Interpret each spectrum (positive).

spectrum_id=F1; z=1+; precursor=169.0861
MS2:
(81.0707 575) "C6H9+ (loss of C3H4O3)",
(95.0863 322) "C7H11+ (loss of C2H2O3)",
(107.0862 608) "C8H11+ (loss of CH2O3)",
(109.0654 1000) "C7H9O+ (loss of C2H4O2)",
(109.1018 434),
(111.0447 527) "C6H7O2+ (loss of C3H6O)",
(123.0810 466) "C8H11O+ (loss of CH2O2)",
(123.1174 380),
(125.0603 309) "C7H9O2+ (loss of C2H4O)",
(151.1123 294)
-> Composition C9H13O3+; not identified further. (p = 0.99). RT = 12.1 min

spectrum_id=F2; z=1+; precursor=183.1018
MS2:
(95.0863 700) "C7H11+ (loss of C3H4O3)",
(105.0342 401) "C7H5O+ (loss of C3H10O2)",
(109.1018 630) "C8H13+ (loss of C2H2O3)",
(113.0603 903) "C6H9O2+ (loss of C4H6O)",
(123.0447 417) "C7H7O2+ (loss of C3H8O)",
(123.0810 1000) "C8H11O+ (loss of C2H4O2)",
(137.0965 745) "C9H13O+ (loss of CH2O2)",
(165.0917 721) "C10H13O2+ (loss of H2O)",
(166.0867 464),
(183.1021 389) "precursor"
-> Composition C10H15O3+; not identified further. (p = 1.00). RT = 12.1 min

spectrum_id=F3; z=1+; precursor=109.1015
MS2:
(53.0396 56) "C4H5+ (loss of C4H8)",
(55.0553 58) "C4H7+ (loss of C4H6)",
(67.0552 1000) "C5H7+ (loss of C3H6)",
(79.0551 346) "C6H7+ (loss of C2H6)",
(81.0344 542),
(81.0707 729) "C6H9+ (loss of C2H4)",
(87.0048 188),
(88.0050 48),
(91.0551 61),
(109.1018 940) "precursor"
-> Composition C8H13+; not identified further. (p = 0.97). RT = 11.8 min

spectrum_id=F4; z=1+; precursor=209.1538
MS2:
(99.0811 318) "C6H11O+",
(121.1017 404) "C9H13+ (loss of C4H8O2)",
(124.0762 373),
(131.0861 231) "C10H11+ (loss of C3H10O2)",
(145.1016 279) "C11H13+ (loss of C2H8O2)",
(149.0966 323) "C10H13O+ (loss of C3H8O)",
(163.1122 291) "C11H15O+ (loss of C2H6O)",
(191.1067 233),
(191.1437 368) "C13H19O+ (loss of H2O)",
(209.1541 1000) "precursor"
-> Composition C13H21O2+; not identified further. (p = 0.99). RT = 12.0 min

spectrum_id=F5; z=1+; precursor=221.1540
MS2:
(57.0709 588) "C4H9+",
(107.0498 512) "C7H7O+",
(111.0811 596) "C7H11O+",
(119.0861 476) "C9H11+",
(137.0966 579) "C9H13O+ (loss of C5H8O)",
(161.0968 479) "C11H13O+ (loss of C3H8O)",
(165.0916 548) "C10H13O2+ (loss of C4H8)",
(175.1488 654) "C13H19+ (loss of CH2O2)",
(193.1596 955) "C13H21O+ (loss of CO)",
(221.1542 1000) "precursor"
-> Composition C14H21O2+; not identified further. (p = 1.00). RT = 12.1 min

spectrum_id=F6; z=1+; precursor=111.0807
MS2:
(55.0189 30) "C3H3O+ (loss of C4H8)",
(55.0553 165) "C4H7+ (loss of C3H4O)",
(69.0344 27) "C4H5O+ (loss of C3H6)",
(69.0708 68) "C5H9+ (loss of C2H2O)",
(83.0499 66) "C5H7O+ (loss of C2H4)",
(83.0863 68) "C6H11+ (loss of CO)",
(91.0550 67),
(93.0706 233) "C7H9+ (loss of H2O)",
(95.0499 29) "C6H7O+ (loss of CH4)",
(111.0810 1000) "precursor"
-> Composition C7H11O+; not identified further. (p = 1.00). RT = 11.8 min

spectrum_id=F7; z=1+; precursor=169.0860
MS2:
(81.0707 392) "C6H9+ (loss of C3H4O3)",
(95.0863 115) "C7H11+ (loss of C2H2O3)",
(107.0862 133) "C8H11+ (loss of CH2O3)",
(109.0654 1000) "C7H9O+ (loss of C2H4O2)",
(109.1018 304),
(111.0447 181) "C6H7O2+ (loss of C3H6O)",
(111.0811 71) "C7H11O+ (loss of C2H2O2)",
(123.0810 350) "C8H11O+ (loss of CH2O2)",
(123.1173 92),
(151.0759 81) "C9H11O2+ (loss of H2O)"
-> Likely formula C9H12O3 ([M+H]+, ion C9H13O3+). (p = 0.90). RT = 11.8 min.
Chance of each structure for C9H12O3 [M+H]+: 3-methyl-2-(3-oxobutyl)-2H-furan-5-one, CC(=O)CCC1OC(=O)C=C1C: 0.26; 3,5-dimethyl-5-(2-oxopropyl)furan-2-one, CC(=O)CC1(C)C=C(C)C(=O)O1: 0.10; CC(=O)CCC1=C(C)COC1=O (in silico): 0.05; none of these: 0.59

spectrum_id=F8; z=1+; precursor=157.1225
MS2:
(55.0552 345) "C4H7+",
(69.0708 1000) "C5H9+ (loss of C4H8O2)",
(81.0707 325) "C6H9+ (loss of C3H8O2)",
(83.0863 356) "C6H11+ (loss of C3H6O2)",
(93.0706 764) "C7H9+ (loss of C2H8O2)",
(97.0655 491) "C6H9O+ (loss of C3H8O)",
(97.1019 408) "C7H13+ (loss of C2H4O2)",
(111.0811 582) "C7H11O+ (loss of C2H6O)",
(121.1017 360) "C9H13+ (loss of 2 H2O)",
(139.1121 467) "C9H15O+ (loss of H2O)"
-> Likely formula C9H16O2 ([M+H]+, ion C9H17O2+). (p = 0.98). RT = 12.1 min

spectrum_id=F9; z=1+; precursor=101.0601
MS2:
(55.0552 884) "C4H7+ (loss of CH2O2)",
(59.0501 274) "C3H7O+ (loss of C2H2O)",
(83.0499 1000) "C5H7O+ (loss of H2O)",
(101.0604 332) "precursor"
-> Level 3: related to the [M+H]+ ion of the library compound, Cc1cc(O)c(C)o1, with -C (-12.0000 Da). Likely C5H8O2, observed as [M+H]+. The formula is firmer than the structure. RT = 11.9 min

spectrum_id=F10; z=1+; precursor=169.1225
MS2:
(81.0707 583) "C6H9+ (loss of C4H8O2)",
(95.0863 578) "C7H11+ (loss of C3H6O2)",
(107.0862 539) "C8H11+ (loss of C2H6O2)",
(109.0655 1000) "C7H9O+ (loss of C3H8O)",
(109.1019 450) "C8H13+ (loss of C2H4O2)",
(111.0447 446) "C6H7O2+ (loss of C4H10)",
(123.0810 417) "C8H11O+ (loss of C2H6O)",
(123.1174 330) "C9H15+ (loss of CH2O2)",
(133.1017 274) "C10H13+ (loss of 2 H2O)",
(151.1123 335) "C10H15O+ (loss of H2O)"
-> Composition C10H17O2+; not identified further. May be an in-source fragment. (p = 1.00). RT = 12.0 min

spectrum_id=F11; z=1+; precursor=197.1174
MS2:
(83.0500 330) "C5H7O+",
(95.0863 153) "C7H11+",
(109.0654 184) "C7H9O+ (loss of C4H8O2)",
(109.1018 206) "C8H13+ (loss of C3H4O3)",
(113.0603 887) "C6H9O2+ (loss of C5H8O)",
(137.0602 617) "C8H9O2+ (loss of C3H8O)",
(137.0965 638) "C9H13O+ (loss of C2H4O2)",
(141.0550 172) "C7H9O3+ (loss of C4H8)",
(179.1072 477) "C11H15O2+ (loss of H2O)",
(197.1178 1000) "precursor"
-> Likely formula C11H16O3 ([M+H]+, ion C11H17O3+). (p = 0.75). RT = 12.0 min

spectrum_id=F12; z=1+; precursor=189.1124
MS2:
(55.0551 138) "C4H7+",
(67.0550 73) "C5H7+",
(81.0706 69) "C6H9+",
(83.0862 288) "C6H11+",
(97.1017 998) "C7H13+ (loss of C2H4O4)",
(107.0860 204) "C8H11+ (loss of CH6O4)",
(125.0964 1000) "C8H13O+ (loss of CH2O2 + H2O)",
(135.0807 71) "C9H11O+ (loss of 3 H2O)",
(171.1018 146) "C9H15O3+ (loss of H2O)",
(189.1124 242) "precursor"
-> C9H16O4, seen as [M+H]+. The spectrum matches Azelaic acid, O=C(O)CCCCCCCC(=O)O (MSI level 2). Shorthand FA 9:1;O2. RT = 12.1 min

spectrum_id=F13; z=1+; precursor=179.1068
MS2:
(91.0550 283) "C7H7+ (loss of C4H8O2)",
(105.0705 121) "C8H9+ (loss of C3H6O2)",
(119.0861 229) "C9H11+ (loss of C2H4O2)",
(121.0653 95) "C8H9O+ (loss of C3H6O)",
(133.1016 269) "C10H13+ (loss of CH2O2)",
(137.0602 480) "C8H9O2+ (loss of C3H6)",
(137.0963 119) "C9H13O+ (loss of C2H2O)",
(152.1074 186),
(161.0966 517) "C11H13O+ (loss of H2O)",
(179.1070 1000) "precursor"
-> Composition C11H15O2+; not identified further. (p = 1.00). RT = 11.8 min

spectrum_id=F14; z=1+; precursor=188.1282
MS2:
(72.0817 172) "C4H10N+",
(86.0972 605) "C5H12N+",
(100.0400 188) "C4H6NO2+ (loss of C5H12O)",
(111.0810 134) "C7H11O+ (loss of C2H7NO2)",
(118.0868 127) "C5H12NO2+ (loss of C4H6O)",
(125.0966 131) "C8H13O+ (loss of CH5NO2)",
(132.1024 236) "C6H14NO2+ (loss of C3H4O)",
(142.1232 97) "C8H16NO+ (loss of CH2O2)",
(146.0605 240),
(170.1180 1000) "C9H16NO2+ (loss of H2O)"
-> Likely formula C9H17NO3 ([M+H]+, ion C9H18NO3+). (p = 0.92). RT = 11.8 min.
Chance of each structure for C9H17NO3 [M+H]+: 4-oxo-4-(pentylamino)butanoic acid, CCCCCNC(=O)CCC(=O)O: 0.41; none of these: 0.59

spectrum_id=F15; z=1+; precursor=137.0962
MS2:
(67.0552 494) "C5H7+ (loss of C4H6O)",
(81.0707 307) "C6H9+ (loss of C3H4O)",
(91.0550 147) "C7H7+ (loss of C2H6O)",
(93.0706 202) "C7H9+ (loss of C2H4O)",
(95.0499 144) "C6H7O+ (loss of C3H6)",
(95.0862 200) "C7H11+ (loss of C2H2O)",
(109.0655 151) "C7H9O+ (loss of C2H4)",
(109.1018 1000) "C8H13+ (loss of CO)",
(120.0450 157),
(137.0965 611) "precursor"
-> Composition C9H13O+; not identified further. (p = 1.00). RT = 11.8 min

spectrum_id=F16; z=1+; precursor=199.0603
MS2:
(69.0708 150) "C5H9+",
(95.0499 191) "C6H7O+",
(111.1174 103),
(116.0712 357),
(123.0447 229) "C7H7O2+ (loss of C2H4O3)",
(135.0810 141),
(135.1174 136),
(140.0472 1000) "C7H8O3+•",
(152.1074 143),
(155.0707 408) "C8H11O3+ (loss of CO2)"
-> Likely formula C9H10O5 ([M+H]+, ion C9H11O5+). Likely class: Benzene and substituted derivatives. (p = 0.96). RT = 11.9 min.
Chance of each structure for C9H10O5 [M+H]+: Syringic acid, COc1cc(C(=O)O)cc(OC)c1O: 0.30; 3-Hydroxy-4,5-dimethoxybenzoic acid, COc1cc(C(=O)O)cc(O)c1OC: 0.17; none of these: 0.53

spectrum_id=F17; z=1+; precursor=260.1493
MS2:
(107.0498 131) "C7H7O+",
(109.1018 77) "C8H13+",
(137.0965 429) "C9H13O+",
(147.0809 171) "C10H11O+",
(161.0965 983) "C11H13O+ (loss of CH9NO4)",
(165.0915 1000) "C10H13O2+ (loss of C2H9NO3)",
(179.1073 121) "C11H15O2+ (loss of CH7NO3)",
(189.0917 199) "C12H13O2+ (loss of H9NO3)",
(207.1023 370) "C12H15O3+ (loss of 2 H2O + NH3)",
(225.1127 81) "C12H17O4+ (loss of H2O + NH3)"
-> Likely formula C12H18O5 ([M+NH4]+, ion C12H22NO5+). (p = 0.99). RT = 11.8 min

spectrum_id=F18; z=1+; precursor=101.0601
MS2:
(55.0552 899) "C4H7+ (loss of CH2O2)",
(59.0502 276) "C3H7O+ (loss of C2H2O)",
(83.0499 1000) "C5H7O+ (loss of H2O)",
(101.0604 324) "precursor"
-> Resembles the [M+H]+ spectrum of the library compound (Cc1cc(O)c(C)o1, m/z 113.0597); the precursor differs by -C. Likely C5H8O2, observed as [M+H]+. Treat the relationship as a lead only. RT = 11.7 min

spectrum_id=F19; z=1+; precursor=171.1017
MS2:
(55.0553 182) "C4H7+",
(69.0708 342) "C5H9+",
(83.0863 383) "C6H11+ (loss of C3H4O3)",
(93.0706 416) "C7H9+ (loss of C2H6O3)",
(97.1019 113) "C7H13+ (loss of C2H2O3)",
(107.0862 372) "C8H11+ (loss of CH2O2 + H2O)",
(111.0448 110) "C6H7O2+ (loss of C3H8O)",
(111.0811 1000) "C7H11O+ (loss of C2H4O2)",
(125.0966 829) "C8H13O+ (loss of CH2O2)",
(153.0915 330) "C9H13O2+ (loss of H2O)"
-> Composition C9H15O3+; not identified further. (p = 1.00). RT = 12.0 min

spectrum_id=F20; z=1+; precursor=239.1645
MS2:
(71.0865 588) "C5H11+",
(95.0862 987) "C7H11+",
(99.0811 595) "C6H11O+",
(107.0498 964) "C7H7O+",
(123.0810 1000) "C8H11O+",
(133.1017 592) "C10H13+",
(175.1124 768) "C12H15O+ (loss of C2H8O2)",
(179.1073 663) "C11H15O2+ (loss of C3H8O)",
(194.1180 821),
(221.1536 651)
-> Level 4: C14H23O3+. RT = 12.0 min

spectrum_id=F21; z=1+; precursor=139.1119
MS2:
(67.0552 256) "C5H7+ (loss of C4H8O)",
(79.0551 326) "C6H7+ (loss of C3H8O)",
(83.0500 377) "C5H7O+ (loss of C4H8)",
(93.0706 1000) "C7H9+ (loss of C2H6O)",
(95.0499 984) "C6H7O+ (loss of C3H8)",
(97.0655 393) "C6H9O+ (loss of C3H6)",
(111.0811 310) "C7H11O+ (loss of C2H4)",
(121.0653 367),
(121.1017 236) "C9H13+ (loss of H2O)",
(139.1121 489) "precursor"
-> Composition C9H15O+; not identified further. (p = 1.00). RT = 12.1 min

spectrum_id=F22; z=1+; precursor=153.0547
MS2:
(79.0551 58) "C6H7+ (loss of C2H2O3)",
(93.0341 52) "C6H5O+ (loss of C2H4O2)",
(93.0705 382),
(95.0498 96) "C6H7O+ (loss of C2H2O2)",
(107.0861 97),
(111.0448 91) "C6H7O2+ (loss of C2H2O)",
(111.0810 474),
(125.0602 83) "C7H9O2+ (loss of CO)",
(135.0444 1000) "C8H7O2+ (loss of H2O)",
(153.0550 93) "precursor"
-> Composition C8H9O3+; not identified further. (p = 1.00). RT = 11.9 min

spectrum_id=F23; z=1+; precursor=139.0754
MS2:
(67.0552 216) "C5H7+ (loss of C3H4O2)",
(79.0551 334) "C6H7+ (loss of C2H4O2)",
(83.0500 414) "C5H7O+ (loss of C3H4O)",
(91.0550 230) "C7H7+ (loss of CH4O2)",
(93.0706 922) "C7H9+ (loss of CH2O2)",
(95.0499 1000) "C6H7O+ (loss of C2H4O)",
(97.0655 383) "C6H9O+ (loss of C2H2O)",
(111.0811 335) "C7H11O+ (loss of CO)",
(121.0653 399) "C8H9O+ (loss of H2O)",
(139.0758 813) "precursor"
-> Composition C8H11O2+; not identified further. (p = 1.00). RT = 12.0 min

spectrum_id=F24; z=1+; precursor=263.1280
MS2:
(113.0240 403) "C5H5O3+",
(123.0810 425) "C8H11O+",
(151.1122 373) "C10H15O+",
(199.1125 561) "C14H15O+ (loss of CH2O2 + H2O)",
(203.1074 436) "C13H15O2+ (loss of C2H4O2)",
(217.1233 602) "C14H17O2+ (loss of CH2O2)",
(227.1075 619) "C15H15O2+ (loss of 2 H2O)",
(245.0452 631),
(245.1179 1000) "C15H17O3+ (loss of H2O)",
(263.1277 662) "precursor"
-> Composition C15H19O4+; not identified further. (p = 0.93). RT = 11.9 min

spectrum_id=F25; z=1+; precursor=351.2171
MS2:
(116.0713 84),
(124.0764 146),
(147.1175 84) "C11H15+",
(177.0553 80) "C10H9O3+",
(193.1231 542) "C12H17O2+",
(251.1807 76) "C19H23+",
(269.1908 186) "C19H25O+ (loss of CH6O4)",
(287.2014 188) "C19H27O2+ (loss of CH2O2 + H2O)",
(315.1958 97) "C20H27O3+ (loss of 2 H2O)",
(333.2073 1000) "C20H29O4+ (loss of H2O)"
-> Composition C20H31O5+; not identified further. (p = 1.00). RT = 11.7 min

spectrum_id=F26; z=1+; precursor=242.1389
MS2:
(57.0345 248) "C3H5O+",
(76.0402 328) "C2H6NO2+",
(93.0706 437) "C7H9+",
(107.0862 209) "C8H11+",
(111.0810 325) "C7H11O+",
(121.1017 677) "C9H13+",
(139.1121 628) "C9H15O+",
(149.0965 287) "C10H13O+ (loss of C2H7NO3)",
(167.1071 1000) "C10H15O2+ (loss of C2H5NO2)",
(196.1339 313) "C11H18NO2+ (loss of CH2O2)"
-> Composition C12H20NO4+; not identified further. Likely class: Carboxylic acids and derivatives. (p = 1.00). RT = 11.7 min

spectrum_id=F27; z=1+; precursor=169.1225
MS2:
(81.0706 368) "C6H9+ (loss of C4H8O2)",
(95.0862 70) "C7H11+ (loss of C3H6O2)",
(107.0861 97) "C8H11+ (loss of C2H6O2)",
(109.0653 1000) "C7H9O+ (loss of C3H8O)",
(109.1018 205) "C8H13+ (loss of C2H4O2)",
(111.0446 159) "C6H7O2+ (loss of C4H10)",
(111.0810 170) "C7H11O+ (loss of C3H6O)",
(123.0809 282) "C8H11O+ (loss of C2H6O)",
(127.1122 152) "C8H15O+ (loss of C2H2O)",
(169.1227 70) "precursor"
-> Composition C10H17O2+; not identified further. May be an in-source fragment. (p = 1.00). RT = 11.7 min

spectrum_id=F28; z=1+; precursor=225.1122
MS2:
(107.0498 144) "C7H7O+",
(109.1018 172) "C8H13+",
(137.0965 588) "C9H13O+ (loss of C3H4O3)",
(147.0809 228) "C10H11O+ (loss of C2H6O3)",
(161.0965 1000) "C11H13O+ (loss of CH2O2 + H2O)",
(165.0914 617) "C10H13O2+ (loss of C2H4O2)",
(175.0395 318),
(179.1072 124) "C11H15O2+ (loss of CH2O2)",
(189.0917 113) "C12H13O2+ (loss of 2 H2O)",
(207.0659 411)
-> Composition C12H17O4+; not identified further. (p = 1.00). RT = 11.8 min

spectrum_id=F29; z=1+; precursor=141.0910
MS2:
(57.0345 285) "C3H5O+ (loss of C5H8O)",
(67.0552 388) "C5H7+ (loss of C3H6O2)",
(69.0708 101) "C5H9+ (loss of C3H4O2)",
(81.0707 402) "C6H9+ (loss of C2H4O2)",
(83.0499 209) "C5H7O+ (loss of C3H6O)",
(95.0499 143) "C6H7O+ (loss of C2H6O)",
(95.0862 1000) "C7H11+ (loss of CH2O2)",
(99.0812 119) "C6H11O+ (loss of C2H2O)",
(123.0810 162) "C8H11O+ (loss of H2O)",
(141.0915 151) "precursor"
-> Likely formula C8H12O2 ([M+H]+, ion C8H13O2+). (p = 0.72). RT = 11.8 min.
Chance of each structure for C8H14O3 [M+H-H2O]+: 2-Oxooctanoic acid, CCCCCCC(=O)C(=O)O: 0.10; 4-keto-n-caprylic acid, CCCCC(=O)CCC(=O)O: 0.04; none of these: 0.86

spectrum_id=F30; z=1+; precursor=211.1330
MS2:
(81.0707 298) "C6H9+",
(91.0550 229) "C7H7+",
(105.0705 243) "C8H9+",
(119.0861 380) "C9H11+ (loss of C3H8O3)",
(147.1172 1000) "C11H15+ (loss of CH2O2 + H2O)",
(151.1122 247) "C10H15O+ (loss of C2H4O2)",
(157.1017 295) "C12H13+ (loss of 3 H2O)",
(165.1279 246) "C11H17O+ (loss of CH2O2)",
(175.1123 364) "C12H15O+ (loss of 2 H2O)",
(193.1230 266) "C12H17O2+ (loss of H2O)"
-> Composition C12H19O3+; not identified further. May be an in-source fragment. (p = 1.00). RT = 12.0 min

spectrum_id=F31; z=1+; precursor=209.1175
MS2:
(81.0343 720) "C5H5O+",
(99.0811 745) "C6H11O+",
(121.1017 1000) "C9H13+ (loss of C3H4O3)",
(124.0762 988),
(145.1016 923) "C11H13+ (loss of CH2O2 + H2O)",
(149.0966 995) "C10H13O+ (loss of C2H4O2)",
(163.1122 893) "C11H15O+ (loss of CH2O2)",
(191.1069 714) "C12H15O2+ (loss of H2O)",
(191.1437 893),
(209.1171 870) "precursor"
-> Composition C12H17O3+; not identified further. (p = 1.00). RT = 12.0 min

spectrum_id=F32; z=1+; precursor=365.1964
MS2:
(143.0860 228) "C11H11+",
(157.1016 229) "C12H13+",
(237.1644 335) "C18H21+",
(239.1799 225) "C18H23+",
(243.1749 611) "C17H23O+",
(255.1749 579) "C18H23O+",
(257.1906 214) "C18H25O+",
(271.1700 846) "C18H23O2+ (loss of C2H6O4)",
(283.1700 768) "C19H23O2+ (loss of CH6O4)",
(301.1806 1000) "C19H25O3+ (loss of CH2O2 + H2O)"
-> Likely formula C20H28O6 ([M+H]+, ion C20H29O6+). (p = 0.95). RT = 11.7 min.
Chance of each structure for C20H28O6 [M+H]+: gibberellin A44 diacid, C=C1CC23CC1(O)CCC2C1(CO)CCCC(C)(C(=O)O)C1C3C(=O)O: 0.14; none of these: 0.86

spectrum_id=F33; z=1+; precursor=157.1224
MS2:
(55.0553 96) "C4H7+",
(69.0708 1000) "C5H9+ (loss of C4H8O2)",
(83.0864 93) "C6H11+ (loss of C3H6O2)",
(93.0706 70) "C7H9+ (loss of C2H8O2)",
(97.0655 91) "C6H9O+ (loss of C3H8O)",
(97.1019 68) "C7H13+ (loss of C2H4O2)",
(111.0812 70) "C7H11O+ (loss of C2H6O)",
(111.1174 415) "C8H15+ (loss of CH2O2)",
(121.1018 80) "C9H13+ (loss of 2 H2O)",
(139.1122 187) "C9H15O+ (loss of H2O)"
-> Likely formula C9H16O2 ([M+H]+, ion C9H17O2+). Likely class: Lactones. (p = 1.00). RT = 11.8 min.
Chance of each structure for C9H16O2 [M+H]+: Delta-nonalactone, CCCCC1CCCC(=O)O1: 0.05; 5-butan-2-yl-3-methyloxolan-2-one, CCC(C)C1CC(C)C(=O)O1: 0.04; 3-methyl-6-propyloxan-2-one, CCCC1CCC(C)C(=O)O1: 0.04; 7-ethyl-3-methyloxepan-2-one, CCC1CCCC(C)C(=O)O1: 0.04; none of these: 0.83

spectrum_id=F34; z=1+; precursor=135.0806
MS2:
(59.0502 103) "C3H7O+ (loss of C6H4)",
(73.0657 465),
(79.0550 337) "C6H7+ (loss of C3H4O)",
(91.0550 129) "C7H7+ (loss of C2H4O)",
(93.0706 190) "C7H9+ (loss of C2H2O)",
(95.0498 339) "C6H7O+ (loss of C3H4)",
(105.0453 104),
(107.0498 1000) "C7H7O+ (loss of C2H4)",
(107.0861 378) "C8H11+ (loss of CO)",
(135.0809 656) "precursor"
-> Composition C9H11O+; not identified further. (p = 1.00). RT = 12.1 min

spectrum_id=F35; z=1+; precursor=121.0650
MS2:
(77.0393 46) "C6H5+ (loss of C2H4O)",
(79.0551 127) "C6H7+ (loss of C2H2O)",
(84.9605 235),
(91.0550 295) "C7H7+ (loss of CH2O)",
(93.0706 786) "C7H9+ (loss of CO)",
(95.0499 246) "C6H7O+ (loss of C2H2)",
(103.0549 234) "C8H7+ (loss of H2O)",
(105.0453 132),
(105.0705 118),
(121.0655 1000) "precursor"
-> Composition C8H9O+; not identified further. (p = 1.00). RT = 11.9 min

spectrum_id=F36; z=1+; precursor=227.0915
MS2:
(107.0861 256) "C8H11+",
(121.1017 230) "C9H13+",
(123.0810 274) "C8H11O+",
(135.0809 426) "C9H11O+ (loss of C2H4O4)",
(139.0758 236) "C8H11O2+ (loss of C3H4O3)",
(149.0965 141) "C10H13O+ (loss of CH2O4)",
(163.0758 695) "C10H11O2+ (loss of CH2O2 + H2O)",
(163.1122 133),
(167.0707 1000) "C9H11O3+ (loss of C2H4O2)",
(167.1072 133)
-> Likely formula C11H14O5 ([M+H]+, ion C11H15O5+). (p = 0.93). RT = 11.7 min.
Chance of each structure for C11H14O5 [M+H]+: O=C1CC2CCCC3CC4OOC23C(O1)O4: 0.28; 3-(3-methylfuran-2,5-diyl)-dipropionic acid, Cc1cc(CCC(=O)O)oc1CCC(=O)O: 0.04; none of these: 0.68

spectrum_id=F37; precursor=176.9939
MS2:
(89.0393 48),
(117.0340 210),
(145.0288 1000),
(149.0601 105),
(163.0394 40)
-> Unassigned. RT = 11.7 min

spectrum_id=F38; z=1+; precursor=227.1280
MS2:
(85.0655 365) "C5H9O+",
(107.0861 379) "C8H11+",
(121.1016 1000) "C9H13+",
(123.0809 545) "C8H11O+",
(149.0965 506) "C10H13O+ (loss of C2H6O3)",
(163.1122 577) "C11H15O+ (loss of CH2O2 + H2O)",
(167.0707 621) "C9H11O3+ (loss of C3H8O)",
(167.1072 532) "C10H15O2+ (loss of C2H4O2)",
(191.1072 438) "C12H15O2+ (loss of 2 H2O)",
(209.1179 423) "C12H17O3+ (loss of H2O)"
-> Likely formula C12H18O4 ([M+H]+, ion C12H19O4+). (p = 0.84). RT = 12.0 min

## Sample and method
Source given for the study: C57BL/6
Acquired on: Q-Exactive
Study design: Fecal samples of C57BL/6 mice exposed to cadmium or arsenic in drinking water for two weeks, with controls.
This injection: method: nanoLC Q-Exactive positive DDA
Dataset: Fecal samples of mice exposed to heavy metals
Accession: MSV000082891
